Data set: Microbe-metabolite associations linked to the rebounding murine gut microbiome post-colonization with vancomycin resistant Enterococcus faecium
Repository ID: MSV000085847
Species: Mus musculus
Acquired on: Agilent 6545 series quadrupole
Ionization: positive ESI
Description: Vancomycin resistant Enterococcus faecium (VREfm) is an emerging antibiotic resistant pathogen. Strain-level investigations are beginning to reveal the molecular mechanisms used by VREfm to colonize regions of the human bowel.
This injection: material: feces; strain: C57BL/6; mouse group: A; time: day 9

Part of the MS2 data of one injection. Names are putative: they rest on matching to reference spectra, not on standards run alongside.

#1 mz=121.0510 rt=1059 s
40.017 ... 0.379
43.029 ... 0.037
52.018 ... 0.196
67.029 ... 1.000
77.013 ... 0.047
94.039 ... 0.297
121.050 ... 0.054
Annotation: Peaks explained: 67.029 C3H3N2+, 40.017 C2H2N+. Neutral formula C5H4N4 ([M+H]+); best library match Purine, SMILES c1ncc2nc[nH]c2n1. (Organoheterocyclic compounds / Imidazopyrimidines)

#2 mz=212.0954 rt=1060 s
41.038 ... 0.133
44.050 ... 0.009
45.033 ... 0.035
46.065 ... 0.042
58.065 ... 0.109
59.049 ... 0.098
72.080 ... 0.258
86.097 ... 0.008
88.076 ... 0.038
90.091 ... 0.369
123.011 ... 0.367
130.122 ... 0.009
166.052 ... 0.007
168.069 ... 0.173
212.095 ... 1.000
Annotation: Main product ions: 123.011 C3H7O3S+, 90.091 C4H12NO+. Composition C7H18NO4S+; not identified further. Class: Organic sulfonic acids and derivatives. Estimated probability 1.00.

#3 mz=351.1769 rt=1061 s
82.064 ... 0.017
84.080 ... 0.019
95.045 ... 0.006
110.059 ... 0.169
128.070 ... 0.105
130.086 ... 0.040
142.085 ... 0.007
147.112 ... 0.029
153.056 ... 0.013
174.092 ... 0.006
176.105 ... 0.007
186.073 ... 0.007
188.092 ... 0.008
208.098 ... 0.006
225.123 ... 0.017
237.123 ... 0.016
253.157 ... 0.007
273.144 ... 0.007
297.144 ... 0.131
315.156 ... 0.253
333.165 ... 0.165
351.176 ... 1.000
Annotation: Fragments: 333.165 C14H25N2O7+, 315.156 C14H23N2O6+, 297.144 C14H21N2O5+, 110.059 C6H8NO+. C14H27N2O8+; most likely C14H26N2O8 as [M+H]+. No structure assigned. Class: Carboxylic acids and derivatives. Estimated probability 0.94.
